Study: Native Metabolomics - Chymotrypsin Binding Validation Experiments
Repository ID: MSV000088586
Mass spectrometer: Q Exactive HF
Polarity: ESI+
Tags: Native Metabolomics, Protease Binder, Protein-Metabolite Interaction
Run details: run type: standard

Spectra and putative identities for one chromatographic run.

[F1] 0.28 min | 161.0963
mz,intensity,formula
75.027,104,
93.037,237,
93.045,70,
105.071,131,C8H9+ (loss of C3H4O)
119.086,121,C9H11+ (loss of C2H2O)
120.056,95,
133.065,999,C9H9O+ (loss of C2H4)
133.102,79,C10H13+ (loss of CO)
149.046,72,
161.096,649,C11H13O+ precursor
The ion is C11H13O+.

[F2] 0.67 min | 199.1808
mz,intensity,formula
55.055,35,
69.071,37,
72.045,57,C3H6NO+
74.097,999,C4H12N+
83.086,69,C6H11+
100.076,337,C5H10NO+ (loss of C6H13N)
155.014,90,
171.009,34,
173.024,32,
199.181,262,C11H23N2O+ precursor
C11H23N2O+; most likely C11H22N2O as [M+H]+. No structure assigned. Class: Organic carbonic acids and derivatives.
Chance of each structure for C11H22N2O [M+H]+: 3-cyclohexyl-1,1-diethylurea, CCN(CC)C(=O)NC1CCCCC1 (20%) | something else (80%)

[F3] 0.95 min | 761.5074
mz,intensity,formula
95.086,75,C7H11+
100.113,999,C6H14N+
123.081,82,C8H11O+
138.092,144,C8H12NO+
154.123,99,C9H16NO+
170.118,69,C9H16NO2+
318.170,68,
350.197,200,C19H28NO5+
472.270,173,
729.482,156,C40H65N4O8+ (loss of CH4O)
C41H69N4O9+; most likely C41H68N4O9 as [M+H]+. No structure assigned. Class: Peptidomimetics.
Chance of each structure for C41H68N4O9 [M+H]+: CCC(C)C(C(CC(=O)N1CCCC1C(OC)C(C)C(=O)OC(Cc1ccccc1)C(=O)OC)OC)N(C)C(=O)C(NC(=O)C(C(C)C)N(C)C)C(C)C (in silico) (16%) | something else (84%)

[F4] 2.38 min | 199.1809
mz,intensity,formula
66.043,29,
72.045,58,C3H6NO+
74.097,999,C4H12N+
83.086,71,C6H11+
100.076,358,C5H10NO+ (loss of C6H13N)
155.014,178,
171.008,38,
173.024,47,
194.944,29,
199.181,253,C11H23N2O+ precursor
C11H23N2O+; most likely C11H22N2O as [M+H]+. No structure assigned. Class: Organic carbonic acids and derivatives.
Chance of each structure for C11H22N2O [M+H]+: 3-cyclohexyl-1,1-diethylurea, CCN(CC)C(=O)NC1CCCCC1 (20%) | something else (80%)

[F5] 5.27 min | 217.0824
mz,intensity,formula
89.060,47,C4H9O2+
98.061,65,C5H8NO+
110.061,622,C6H8NO+
111.044,106,C6H7O2+
127.087,851,C6H11N2O+ (loss of C2H2O4)
128.071,96,C6H10NO2+ (loss of C2H3NO3)
155.071,168,
156.066,999,C7H10NO3+ (loss of CH3NO2)
173.093,466,C7H13N2O3+ (loss of CO2)
193.946,42,
Best ion formula, uncertain: C8H13N2O5+. Class: Carboxylic acids and derivatives.

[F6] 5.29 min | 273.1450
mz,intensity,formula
110.061,207,C6H8NO+
127.087,607,C6H11N2O+
128.071,40,
156.066,630,C7H10NO3+
173.093,999,C7H13N2O3+
184.007,60,
216.892,37,
C12H21N2O5+; most likely C12H20N2O5 as [M+H]+. No structure assigned. Class: Carboxylic acids and derivatives.
Chance of each structure for C12H20N2O5 [M+H]+: CC(C)(C)OC(=O)NC(CC1CCNC1=O)C(=O)O (11%) | something else (89%)

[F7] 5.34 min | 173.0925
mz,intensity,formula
72.938,87,
90.904,194,
90.948,142,
110.061,625,C6H8NO+ (loss of CH5NO2)
127.087,665,C6H11N2O+ (loss of CH2O2)
128.071,95,C6H10NO2+ (loss of CH3NO)
131.930,133,
149.941,390,
156.066,999,C7H10NO3+ (loss of NH3)
173.093,309,C7H13N2O3+ precursor
The ion is C7H13N2O3+.

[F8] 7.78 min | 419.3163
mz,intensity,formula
57.071,400,C4H9+
71.086,999,C5H11+
74.097,33,
75.950,30,
85.102,532,C6H13+
149.024,942,C8H5O3+
217.102,165,
273.161,28,
303.338,44,
313.333,30,
Best formula C26H42O4 as [M+H]+; not identified further.

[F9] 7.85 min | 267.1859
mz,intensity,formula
59.050,46,
126.107,47,
166.065,407,C12H8N+
183.092,999,C12H11N2+ (loss of C6H12)
184.075,48,
215.895,51,
233.905,107,
243.890,84,
244.886,63,
267.186,705,C18H23N2+ precursor
The ion is C18H23N2+.
Chance of each structure for C18H22N2 [M+H]+: CC(C)CC(C)N=C1C=CC(=Nc2ccccc2)C=C1 (27%) | CCC(C)C(C)N=C1C=CC(=Nc2ccccc2)C=C1 (4%) | something else (69%)

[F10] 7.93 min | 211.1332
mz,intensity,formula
71.050,125,C4H7O+
111.044,207,C6H7O2+
123.081,999,C8H11O+ (loss of C4H8O2)
125.097,166,C8H13O+ (loss of C4H6O2)
151.112,153,C10H15O+ (loss of C2H4O2)
153.091,849,C9H13O2+ (loss of C3H6O)
164.985,157,
169.990,121,
188.000,132,
211.133,916,C12H19O3+ precursor
The ion is C12H19O3+.

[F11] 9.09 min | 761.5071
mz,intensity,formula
95.086,76,C7H11+
100.113,999,C6H14N+
123.081,85,C8H11O+
138.092,132,C8H12NO+
154.123,105,C9H16NO+
170.118,68,C9H16NO2+
318.170,75,
350.197,203,C17H26N4O4+•
472.270,181,
729.481,172,C40H65N4O8+ (loss of CH4O)
C41H69N4O9+; most likely C41H68N4O9 as [M+H]+. No structure assigned.
Chance of each structure for C41H68N4O9 [M+H]+: CCC(C)C(C(CC(=O)N1CCCC1C(OC)C(C)C(=O)OC(Cc1ccccc1)C(=O)OC)OC)N(C)C(=O)C(NC(=O)C(C(C)C)N(C)C)C(C)C (in silico) (16%) | something else (84%)

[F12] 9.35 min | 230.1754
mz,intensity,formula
71.086,140,C5H11+
72.082,999,C4H10N+
84.960,25,
99.081,109,C6H11O+
132.102,454,C6H14NO2+ (loss of C6H10O)
170.154,40,C10H20NO+ (loss of C2H4O2)
C12H24NO3+; most likely C12H23NO3 as [M+H]+. No structure assigned. Class: Carboxylic acids and derivatives.

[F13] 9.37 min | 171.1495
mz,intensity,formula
55.055,89,C4H7+
72.045,878,C3H6NO+ (loss of C6H13N)
83.086,250,C6H11+ (loss of C3H8N2O)
89.072,999,C3H9N2O+ (loss of C6H10)
148.977,62,
164.984,20,
165.988,43,
171.150,872,C9H19N2O+ precursor
C9H19N2O+; most likely C9H18N2O as [M+H]+. No structure assigned.
Chance of each structure for C9H18N2O [M+H]+: 3-Cyclohexyl-1,1-dimethylurea, CN(C)C(=O)NC1CCCCC1 (24%) | something else (76%)

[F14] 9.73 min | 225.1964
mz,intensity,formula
55.055,33,C4H7+
61.040,129,
83.086,142,C6H11+
100.113,585,C6H14N+
143.118,151,C7H15N2O+ (loss of C6H10)
225.197,999,C13H25N2O+ precursor
Dicyclohexylurea, O=C(NC1CCCCC1)NC1CCCCC1; C13H24N2O, [M+H]+. No standard was run. Class: Organic carbonic acids and derivatives.
Chance of each structure for C13H24N2O [M+H]+: Dicyclohexylurea, O=C(NC1CCCCC1)NC1CCCCC1 (100%) | something else (0%)

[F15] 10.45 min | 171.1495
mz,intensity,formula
55.055,91,C4H7+
72.045,837,C3H6NO+ (loss of C6H13N)
83.086,207,C6H11+ (loss of C3H8N2O)
89.072,999,C3H9N2O+ (loss of C6H10)
130.967,22,
148.977,56,
171.150,789,C9H19N2O+ precursor
C9H19N2O+; most likely C9H18N2O as [M+H]+. No structure assigned.
Chance of each structure for C9H18N2O [M+H]+: 3-Cyclohexyl-1,1-dimethylurea, CN(C)C(=O)NC1CCCCC1 (24%) | something else (76%)

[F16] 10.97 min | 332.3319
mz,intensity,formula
50.074,20,
58.066,85,C3H8N+
74.097,22,
91.055,144,C7H7+
117.070,39,
119.086,999,C9H11+
197.118,21,
212.237,121,C14H30N+
240.270,37,
332.332,365,C23H42N+ precursor
Best ion formula, uncertain: C23H42N+.

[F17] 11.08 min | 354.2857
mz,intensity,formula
55.055,34,
57.071,40,
59.050,330,C3H7O+
74.097,33,
87.045,129,C4H7O2+
101.096,58,C6H13O+
103.076,999,C5H11O2+
119.071,47,C5H11O3+
163.133,37,
341.341,25,
C17H40NO6+; most likely C17H36O6 as [M+NH4]+. No structure assigned. Class: Organooxygen compounds.
Chance of each structure for C17H36O6 [M+NH4]+: CCCCOCCOCCOCOCCOCCOCCCC (42%) | something else (58%)

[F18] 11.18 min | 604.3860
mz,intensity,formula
57.034,87,C3H5O+
59.050,340,C3H7O+
87.045,263,C4H7O2+
89.060,81,
121.065,178,C8H9O+
163.075,122,C10H11O2+
177.128,999,C12H17O+
207.102,306,C12H15O3+
263.165,253,C16H23O3+
303.328,99,
Cc1cc(CCC(=O)OCCOCCOCCOC(=O)CCc2cc(C)c(O)c(C(C)(C)C)c2)cc(C(C)(C)C)c1O or a close isomer (C34H50O8, [M+NH4]+). Class: Benzene and substituted derivatives.
Chance of each structure for C34H50O8 [M+NH4]+: Cc1cc(CCC(=O)OCCOCCOCCOC(=O)CCc2cc(C)c(O)c(C(C)(C)C)c2)cc(C(C)(C)C)c1O (42%) | CCCCc1cc(CCC(=O)OCCOCCOCCOC(=O)CCc2cc(C)c(O)c(CCCC)c2)cc(C)c1O (6%) | CCC(C)c1cc(CCC(=O)OCCOCCOCCOC(=O)CCc2cc(C)c(O)c(C(C)CC)c2)cc(C)c1O (4%) | something else (48%)

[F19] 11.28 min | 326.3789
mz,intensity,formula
55.055,21,C4H7+
57.071,28,C4H9+
66.883,19,
74.061,21,
87.045,24,
186.222,110,C12H28N+
303.324,44,
326.379,999,C22H48N+ precursor
The ion is C22H48N+. Class: Organonitrogen compounds.

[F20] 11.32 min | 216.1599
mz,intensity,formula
55.055,28,
71.086,215,C5H11+
72.082,999,C4H10N+
99.081,141,C6H11O+
118.087,437,C5H12NO2+ (loss of C6H10O)
170.155,23,
C11H22NO3+; most likely C11H21NO3 as [M+H]+. No structure assigned. Class: Carboxylic acids and derivatives.

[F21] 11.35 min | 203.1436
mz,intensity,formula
69.071,463,C5H9+
95.050,216,C6H7O+
105.070,226,C8H9+ (loss of C6H10O)
119.086,377,C9H11+ (loss of C5H8O)
143.086,217,C11H11+ (loss of C3H8O)
145.101,219,C11H13+ (loss of C3H6O)
157.102,361,C12H13+ (loss of C2H6O)
159.117,348,C12H15+ (loss of C2H4O)
185.134,356,C14H17+ (loss of H2O)
203.143,999,C14H19O+ precursor
The ion is C14H19O+.

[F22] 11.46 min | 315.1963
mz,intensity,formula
145.065,55,C10H9O+
147.081,43,C10H11O+
171.081,59,C12H11O+
187.112,999,C13H15O+
199.112,132,C14H15O+
209.133,32,C16H17+
213.128,65,C15H17O+
227.143,69,C16H19O+ (loss of C4H8O2)
269.190,60,C19H25O+ (loss of CH2O2)
315.196,298,C20H27O3+ precursor
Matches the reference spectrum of 1,4a-dimethyl-9-oxo-7-propan-2-yl-3,4,10,10a-tetrahydro-2H-phenanthrene-1-carboxylic acid. Formula C20H26O3, ion [M+H]+, structure CC(C)c1ccc2c(c1)C(=O)CC1C(C)(C(=O)O)CCCC21C. Stereochemistry is not determined.

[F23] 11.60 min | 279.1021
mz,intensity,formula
167.086,798,C13H11+
177.070,110,C14H9+
178.078,88,
179.086,154,C14H11+
195.081,741,C14H11O+ (loss of C4H4O2)
201.046,66,
219.057,153,
223.076,999,C15H11O2+ (loss of C3H4O)
233.060,145,C16H9O2+ (loss of C2H6O)
251.070,238,
C18H15O3+; most likely C18H14O3 as [M+H]+. No structure assigned.
Chance of each structure for C18H14O3 [M+H]+: 2-ethoxy-3-phenylnaphthalene-1,4-dione, CCOC1=C(c2ccccc2)C(=O)c2ccccc2C1=O (34%) | 2-ethoxy-6-phenylnaphthalene-1,4-dione, CCOC1=CC(=O)c2cc(-c3ccccc3)ccc2C1=O (12%) | 2-(4-ethoxyphenyl)naphthalene-1,4-dione, CCOc1ccc(C2=CC(=O)c3ccccc3C2=O)cc1 (5%) | 2-ethoxy-5-phenylnaphthalene-1,4-dione, CCOC1=CC(=O)c2c(cccc2-c2ccccc2)C1=O (3%) | something else (46%)

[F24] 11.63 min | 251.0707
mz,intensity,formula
59.050,208,
165.071,75,C13H9+ (loss of C3H2O3)
167.086,999,C13H11+ (loss of C3O3)
177.071,146,C14H9+ (loss of C2H2O3)
178.078,171,C14H10+•
179.086,154,C14H11+ (loss of C2O3)
195.081,651,C14H11O+ (loss of C2O2)
205.065,73,C15H9O+ (loss of CH2O2)
223.076,484,C15H11O2+ (loss of CO)
233.060,73,C16H9O2+ (loss of H2O)
The ion is C16H11O3+.

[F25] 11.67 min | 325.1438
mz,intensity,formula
129.071,123,C10H9+
167.086,582,C13H11+
178.079,115,C14H10+•
179.086,314,C14H11+
195.081,538,C14H11O+
205.064,313,
223.076,999,C15H11O2+
233.060,730,
251.072,288,
251.105,364,
C20H21O4+; most likely C20H20O4 as [M+H]+. No structure assigned.
Chance of each structure for C20H20O4 [M+H]+: diethyl (E)-2,3-diphenylbut-2-enedioate, CCOC(=O)C(=C(C(=O)OCC)c1ccccc1)c1ccccc1 (34%) | something else (66%)

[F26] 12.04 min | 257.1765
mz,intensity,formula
92.050,141,C6H6N+
130.065,115,C9H8N+
131.061,149,C8H7N2+
132.069,450,C8H8N2+•
145.076,209,C9H9N2+
158.084,999,C10H10N2+•
159.092,110,C10H11N2+ (loss of C5H10N2)
214.159,624,
229.171,475,
257.176,488,C15H21N4+ precursor
Best ion formula, uncertain: C15H21N4+.

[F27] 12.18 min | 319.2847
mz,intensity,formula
57.071,395,C4H9+
71.086,295,C5H11+
81.071,41,
85.102,199,C6H13+
89.060,999,
95.086,37,
99.981,38,
133.087,87,
151.096,62,C6H15O4+
303.337,95,
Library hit: Triethylene Glycol Monododecyl Ether; C18H38O4; [M+H]+; C(CCCCCCCCC)CCOCCOCCOCCO. Chain isomers are possible.

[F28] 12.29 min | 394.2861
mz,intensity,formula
57.071,129,C4H9+
85.102,682,C6H13+
100.112,123,C6H14N+
183.092,194,C12H11N2+
184.100,885,C12H12N2+•
185.108,506,C12H13N2+
211.087,999,C13H11N2O+
269.201,322,
310.191,128,
394.287,699,C25H36N3O+ precursor
C25H36N3O+; most likely C25H35N3O as [M+H]+. No structure assigned. Class: Benzene and substituted derivatives.

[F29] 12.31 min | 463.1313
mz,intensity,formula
73.048,106,
91.058,299,C4H11S+
167.056,223,
223.064,559,
225.043,856,
281.052,86,
283.031,154,C15H9NO3S+•
285.011,114,
299.062,999,C16H13NO3S+•
355.072,131,C19H13F2N2OS+
The ion is C23H22F3N2O3S+.

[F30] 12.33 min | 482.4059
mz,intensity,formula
57.071,47,C4H9+
71.086,36,
74.097,36,
89.060,999,
107.071,46,C4H11O3+
113.879,35,
133.086,390,
177.112,128,
283.175,96,
303.329,42,
C25H56NO7+; most likely C25H52O7 as [M+NH4]+. No structure assigned. Class: Organooxygen compounds.
Chance of each structure for C25H52O7 [M+NH4]+: CCCCCCCCCCCCCOCCOCCOCCOCCOCCOCCO (21%) | CCCCCCCCCCCC(C)OCCOCCOCCOCCOCCOCCO (in silico) (12%) | CC(C)CCCCCCCCCCOCCOCCOCCOCCOCCOCCO (3%) | something else (64%)

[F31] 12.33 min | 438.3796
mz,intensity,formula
60.997,54,
74.097,121,
89.060,999,
133.086,447,
177.113,98,
239.150,235,C10H23O6+
310.908,49,
367.062,65,
394.446,49,
C23H52NO6+; most likely C23H48O6 as [M+NH4]+. No structure assigned. Class: Organooxygen compounds.
Chance of each structure for C23H48O6 [M+NH4]+: 2-[2-[2-[2-(2-tridecoxyethoxy)ethoxy]ethoxy]ethoxy]ethanol, CCCCCCCCCCCCCOCCOCCOCCOCCOCCO (19%) | CCCCCCCCCCCC(C)OCCOCCOCCOCCOCCO (in silico) (13%) | something else (68%)

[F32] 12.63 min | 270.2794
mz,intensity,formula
57.071,470,C4H9+
71.086,504,C5H11+
97.005,51,
158.154,422,C9H20NO+
270.280,999,C17H36NO+ precursor
C17H36NO+; most likely C17H35NO as [M+H]+. No structure assigned.
Chance of each structure for C17H35NO [M+H]+: N,N-bis(2-ethylhexyl)formamide, CCCCC(CC)CN(C=O)CC(CC)CCCC (28%) | N,N-dioctylformamide, CCCCCCCCN(C=O)CCCCCCCC (6%) | N-octylnonanamide, CCCCCCCCNC(=O)CCCCCCCC (4%) | something else (62%)

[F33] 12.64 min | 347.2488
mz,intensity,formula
89.060,56,
174.128,999,C12H16N+
319.233,113,
347.249,300,C24H31N2+ precursor
The ion is C24H31N2+.

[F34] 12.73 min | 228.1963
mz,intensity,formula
55.055,257,C4H7+
60.045,148,C2H6NO+
67.055,317,C5H7+
69.071,220,C5H9+
81.071,377,C6H9+
83.086,260,C6H11+
95.086,999,C7H11+
97.102,201,C7H13+
109.102,489,C8H13+
175.149,260,C13H19+ (loss of 2 H2O + NH3)
The ion is C13H26NO2+.

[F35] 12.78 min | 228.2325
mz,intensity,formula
55.055,58,C4H7+
67.055,140,C5H7+
69.071,75,C5H9+
81.070,148,C6H9+
83.086,101,C6H11+
95.086,361,C7H11+
97.102,84,C7H13+
109.102,193,C8H13+
175.148,73,
228.233,999,C14H30NO+ precursor
C14H30NO+; most likely C14H29NO as [M+H]+. No structure assigned.

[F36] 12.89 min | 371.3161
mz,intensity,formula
57.071,279,C4H9+
71.086,366,C5H11+
83.050,127,C5H7O+
91.058,190,
101.060,772,C5H9O2+
111.045,674,C6H7O2+
129.055,999,C6H9O3+
147.065,719,C6H11O4+
198.128,249,
217.261,142,
C22H42O4, [M+H]+: Di(2-ethylhexyl) adipate or an isomer (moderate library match). CCCCC(CC)COC(=O)CCCCC(=O)OCC(CC)CCCC

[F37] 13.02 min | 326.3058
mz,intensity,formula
57.071,106,C4H9+
70.066,33,
71.086,80,C5H11+
74.097,22,
85.102,55,C6H13+
88.076,999,C4H10NO+
95.086,35,
109.101,21,
326.305,306,C20H40NO2+ precursor
The ion is C20H40NO2+.

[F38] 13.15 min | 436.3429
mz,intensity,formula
57.071,125,C4H9+
74.097,999,
217.971,137,
394.909,28,
The ion is C26H46NO4+.
